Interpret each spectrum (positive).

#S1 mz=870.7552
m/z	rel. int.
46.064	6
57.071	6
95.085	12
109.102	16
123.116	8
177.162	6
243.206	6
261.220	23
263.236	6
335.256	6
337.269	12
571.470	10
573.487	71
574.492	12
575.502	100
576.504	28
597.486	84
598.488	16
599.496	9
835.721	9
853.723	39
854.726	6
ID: Level 3: TG 52:5 | C55H96O6 | [M+NH4]+.
Assigned peaks: 853.723 C55H97O6+ | 835.721 C55H95O5+ | 597.486 C39H65O4+ | 575.502 C37H67O4+ | 573.487 C37H65O4+ | 571.470 C37H63O4+ | 335.256 C21H35O3+ | 263.236 C18H31O+ | 261.220 C18H29O+ | 123.116 C9H15+ | 109.102 C8H13+ | 95.085 C7H11+ | 57.071 C4H9+ | 46.064 C2H8N+

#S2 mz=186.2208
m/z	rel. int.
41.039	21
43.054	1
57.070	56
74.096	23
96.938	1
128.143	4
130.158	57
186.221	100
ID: The ion is C12H28N+.
Assigned peaks: 186.221 precursor | 130.158 C8H20N+ | 128.143 C8H18N+ | 74.096 C4H12N+ | 57.070 C4H9+ | 41.039 C3H5+

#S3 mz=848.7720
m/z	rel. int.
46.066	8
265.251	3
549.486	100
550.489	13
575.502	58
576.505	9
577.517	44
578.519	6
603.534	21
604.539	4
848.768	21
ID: Lipid: TG 50:2 (C53H98O6, [M+NH4]+). Only the total of carbons and double bonds is known.
Assigned peaks: 848.768 precursor | 603.534 C39H71O4+ | 577.517 C37H69O4+ | 575.502 C37H67O4+ | 549.486 C35H65O4+ | 46.066 C2H8N+

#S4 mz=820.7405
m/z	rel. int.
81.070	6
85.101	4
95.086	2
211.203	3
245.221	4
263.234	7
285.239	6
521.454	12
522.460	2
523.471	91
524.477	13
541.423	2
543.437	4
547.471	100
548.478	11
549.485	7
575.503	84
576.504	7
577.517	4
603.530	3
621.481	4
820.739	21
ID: Lipid: TG 48:2 (C51H94O6, [M+NH4]+).
Assigned peaks: 820.739 precursor | 577.517 C37H69O4+ | 575.503 C37H67O4+ | 549.485 C35H65O4+ | 547.471 C35H63O4+ | 523.471 C33H63O4+ | 521.454 C33H61O4+ | 285.239 C17H33O3+ | 263.234 C18H31O+ | 85.101 C6H13+ | 81.070 C6H9+

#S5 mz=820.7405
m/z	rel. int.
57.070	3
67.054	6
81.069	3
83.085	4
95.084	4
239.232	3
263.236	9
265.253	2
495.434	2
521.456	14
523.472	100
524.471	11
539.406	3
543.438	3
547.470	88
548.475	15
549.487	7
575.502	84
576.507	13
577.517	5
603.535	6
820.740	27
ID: Lipid: TG 48:2 (C51H94O6, [M+NH4]+).
Assigned peaks: 820.740 precursor | 603.535 C39H71O4+ | 577.517 C37H69O4+ | 575.502 C37H67O4+ | 549.487 C35H65O4+ | 547.470 C35H63O4+ | 524.471 C32H62NO4+ | 523.472 C33H63O4+ | 521.456 C33H61O4+ | 263.236 C18H31O+ | 95.084 C7H11+ | 67.054 C5H7+

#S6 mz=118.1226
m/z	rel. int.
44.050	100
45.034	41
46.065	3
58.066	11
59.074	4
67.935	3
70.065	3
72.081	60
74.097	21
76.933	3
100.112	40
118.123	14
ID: N,N-Diethylethanolamine, C6H15NO, [M+H]+, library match (level 2). SMILES CCN(CC)CCO.
Assigned peaks: 118.123 precursor | 100.112 C6H14N+ | 74.097 C4H12N+ | 72.081 C4H10N+ | 70.065 C4H8N+ | 58.066 C3H8N+ | 46.065 C2H8N+ | 45.034 C2H5O+ | 44.050 C2H6N+

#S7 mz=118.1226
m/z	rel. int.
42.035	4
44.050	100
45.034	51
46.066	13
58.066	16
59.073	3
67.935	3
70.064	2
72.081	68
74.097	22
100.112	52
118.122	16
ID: C6H15NO, seen as [M+H]+. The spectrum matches N,N-Diethylethanolamine, CCN(CC)CCO (MSI level 2).
Assigned peaks: 118.122 precursor | 100.112 C6H14N+ | 74.097 C4H12N+ | 72.081 C4H10N+ | 70.064 C4H8N+ | 58.066 C3H8N+ | 46.066 C2H8N+ | 45.034 C2H5O+ | 44.050 C2H6N+

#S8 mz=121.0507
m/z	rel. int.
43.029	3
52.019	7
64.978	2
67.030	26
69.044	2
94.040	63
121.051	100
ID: C5H4N4, seen as [M+H]+. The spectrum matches Purine, c1ncc2nc[nH]c2n1 (MSI level 2).
Assigned peaks: 121.051 precursor | 94.040 C4H4N3+ | 67.030 C3H3N2+ | 52.019 C3H2N+

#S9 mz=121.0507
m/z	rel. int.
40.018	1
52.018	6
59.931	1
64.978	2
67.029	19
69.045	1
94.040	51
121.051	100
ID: Level 2: Purine | C5H4N4 | [M+H]+ | c1ncc2nc[nH]c2n1.
Assigned peaks: 121.051 precursor | 94.040 C4H4N3+ | 67.029 C3H3N2+ | 52.018 C3H2N+ | 40.018 C2H2N+

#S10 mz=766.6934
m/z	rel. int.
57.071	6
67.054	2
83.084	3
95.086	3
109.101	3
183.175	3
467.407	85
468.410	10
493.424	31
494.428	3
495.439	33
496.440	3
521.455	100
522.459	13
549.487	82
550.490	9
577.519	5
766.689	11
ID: Lipid: TG 44:1 (C47H88O6, [M+NH4]+).
Assigned peaks: 766.689 precursor | 577.519 C37H69O4+ | 549.487 C35H65O4+ | 521.455 C33H61O4+ | 495.439 C31H59O4+ | 493.424 C31H57O4+ | 467.407 C29H55O4+ | 57.071 C4H9+

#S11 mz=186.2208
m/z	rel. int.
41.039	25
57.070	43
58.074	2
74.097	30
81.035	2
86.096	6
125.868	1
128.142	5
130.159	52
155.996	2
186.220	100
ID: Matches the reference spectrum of Tributylamine. Formula C12H27N, ion [M+H]+, structure CCCCN(CCCC)CCCC.
Assigned peaks: 186.220 precursor | 130.159 C8H20N+ (piece *N(CCCC)CCCC) | 128.142 C8H18N+ (piece *N(CCCC)CCCC) | 86.096 C5H12N+ | 74.097 C4H12N+ | 57.070 C4H9+ (piece *CCCC)

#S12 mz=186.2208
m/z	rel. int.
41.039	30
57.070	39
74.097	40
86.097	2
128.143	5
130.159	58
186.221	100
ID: C12H27N, seen as [M+H]+. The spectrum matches Tributylamine, CCCCN(CCCC)CCCC (MSI level 2).
Assigned peaks: 186.221 precursor | 130.159 C8H20N+ (piece *N(CCCC)CCCC) | 128.143 C8H18N+ (piece *N(CCCC)CCCC) | 86.097 C5H12N+ | 74.097 C4H12N+ | 57.070 C4H9+ (piece *CCCC)

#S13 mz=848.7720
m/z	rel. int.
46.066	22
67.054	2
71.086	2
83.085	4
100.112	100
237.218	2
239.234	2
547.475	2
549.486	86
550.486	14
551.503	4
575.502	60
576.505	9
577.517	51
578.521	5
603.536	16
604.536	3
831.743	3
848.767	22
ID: The ion is C53H102NO6+. Class: Glycerolipids.
Assigned peaks: 848.767 precursor | 603.536 C39H71O4+ | 577.517 C37H69O4+ | 575.502 C37H67O4+ | 550.486 C34H64NO4+ | 549.486 C35H65O4+

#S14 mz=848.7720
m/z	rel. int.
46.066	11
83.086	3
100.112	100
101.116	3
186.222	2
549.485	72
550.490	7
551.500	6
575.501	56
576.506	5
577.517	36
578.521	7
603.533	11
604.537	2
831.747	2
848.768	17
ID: The ion is C53H102NO6+. Class: Glycerolipids.
Assigned peaks: 848.768 precursor | 603.533 C39H71O4+ | 577.517 C37H69O4+ | 575.501 C37H67O4+ | 551.500 C35H67O4+ | 549.485 C35H65O4+

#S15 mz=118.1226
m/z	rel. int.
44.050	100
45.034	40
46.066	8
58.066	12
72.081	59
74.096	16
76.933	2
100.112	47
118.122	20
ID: [M+H]+ of N,N-Diethylethanolamine (C6H15NO); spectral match. C(O)CN(CC)CC.
Assigned peaks: 118.122 precursor | 100.112 C6H14N+ | 74.096 C4H12N+ | 72.081 C4H10N+ | 58.066 C3H8N+ | 46.066 C2H8N+ | 45.034 C2H5O+ | 44.050 C2H6N+

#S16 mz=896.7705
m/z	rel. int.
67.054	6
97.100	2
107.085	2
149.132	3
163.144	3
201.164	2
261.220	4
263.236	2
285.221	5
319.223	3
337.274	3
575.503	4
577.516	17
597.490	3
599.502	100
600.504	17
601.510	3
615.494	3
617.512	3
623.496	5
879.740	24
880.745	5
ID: [M+NH4]+ of TG 54:6, C57H98O6 (rule-based lipid annotation).
Assigned peaks: 879.740 C57H99O6+ | 599.502 C39H67O4+ | 577.516 C37H69O4+ | 285.221 C20H29O+ | 67.054 C5H7+

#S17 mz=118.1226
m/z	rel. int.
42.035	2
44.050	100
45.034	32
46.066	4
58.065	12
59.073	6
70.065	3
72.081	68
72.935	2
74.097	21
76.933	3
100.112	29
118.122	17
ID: Level 2: N,N-Diethylethanolamine | C6H15NO | [M+H]+ | CCN(CC)CCO.
Assigned peaks: 118.122 precursor | 100.112 C6H14N+ | 74.097 C4H12N+ | 72.081 C4H10N+ | 70.065 C4H8N+ | 58.065 C3H8N+ | 46.066 C2H8N+ | 45.034 C2H5O+ | 44.050 C2H6N+

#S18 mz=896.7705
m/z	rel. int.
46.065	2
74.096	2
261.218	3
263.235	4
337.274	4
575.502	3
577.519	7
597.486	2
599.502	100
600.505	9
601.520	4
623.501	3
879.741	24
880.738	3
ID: Lipid: TG 54:6 (C57H98O6, [M+NH4]+).
Assigned peaks: 879.741 C57H99O6+ | 599.502 C39H67O4+ | 577.519 C37H69O4+ | 263.235 C18H31O+

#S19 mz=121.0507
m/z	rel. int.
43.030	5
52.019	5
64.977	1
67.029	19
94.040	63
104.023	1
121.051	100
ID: Level 2: Purine | C5H4N4 | [M+H]+ | c1ncc2nc[nH]c2n1.
Assigned peaks: 121.051 precursor | 94.040 C4H4N3+ | 67.029 C3H3N2+ | 52.019 C3H2N+

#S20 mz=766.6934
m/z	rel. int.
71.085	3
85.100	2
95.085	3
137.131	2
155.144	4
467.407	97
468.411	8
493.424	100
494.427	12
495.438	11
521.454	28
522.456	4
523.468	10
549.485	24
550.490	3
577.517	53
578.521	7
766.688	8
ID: Lipid: TG 44:1 (C47H88O6, [M+NH4]+).
Assigned peaks: 766.688 precursor | 577.517 C37H69O4+ | 549.485 C35H65O4+ | 523.468 C33H63O4+ | 521.454 C33H61O4+ | 495.438 C31H59O4+ | 493.424 C31H57O4+ | 467.407 C29H55O4+

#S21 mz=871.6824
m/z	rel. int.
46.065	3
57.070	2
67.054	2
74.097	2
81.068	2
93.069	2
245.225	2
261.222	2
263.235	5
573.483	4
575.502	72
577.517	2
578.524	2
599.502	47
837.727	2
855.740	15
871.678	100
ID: Unassigned.

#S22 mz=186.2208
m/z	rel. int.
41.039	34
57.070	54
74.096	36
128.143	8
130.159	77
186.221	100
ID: Neutral formula C12H27N ([M+H]+); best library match Tributylamine, SMILES CCCCN(CCCC)CCCC.
Assigned peaks: 186.221 precursor | 130.159 C8H20N+ (piece *N(CCCC)CCCC) | 128.143 C8H18N+ (piece *N(CCCC)CCCC) | 74.096 C4H12N+ | 57.070 C4H9+ (piece *CCCC)

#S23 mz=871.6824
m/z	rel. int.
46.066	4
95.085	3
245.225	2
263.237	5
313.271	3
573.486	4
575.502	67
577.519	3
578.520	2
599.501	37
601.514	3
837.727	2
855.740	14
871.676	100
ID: Unassigned.

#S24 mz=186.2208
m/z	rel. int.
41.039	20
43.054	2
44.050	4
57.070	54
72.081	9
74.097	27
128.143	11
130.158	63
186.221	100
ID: C12H27N, seen as [M+H]+. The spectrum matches Tributylamine, CCCCN(CCCC)CCCC (MSI level 2).
Assigned peaks: 186.221 precursor | 130.158 C8H20N+ (piece *N(CCCC)CCCC) | 128.143 C8H18N+ (piece *N(CCCC)CCCC) | 74.097 C4H12N+ | 72.081 C4H10N+ | 57.070 C4H9+ (piece *CCCC)

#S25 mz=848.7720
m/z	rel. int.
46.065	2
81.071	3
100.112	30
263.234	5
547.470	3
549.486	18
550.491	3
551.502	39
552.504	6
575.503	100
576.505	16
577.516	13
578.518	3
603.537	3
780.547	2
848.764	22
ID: The ion is C53H102NO6+.
Assigned peaks: 848.764 precursor | 577.516 C37H69O4+ | 575.503 C37H67O4+ | 551.502 C35H67O4+ | 549.486 C35H65O4+

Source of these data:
Organism: Homo sapiens
Acquired on: 6545 Q-TOF LC/MS
Data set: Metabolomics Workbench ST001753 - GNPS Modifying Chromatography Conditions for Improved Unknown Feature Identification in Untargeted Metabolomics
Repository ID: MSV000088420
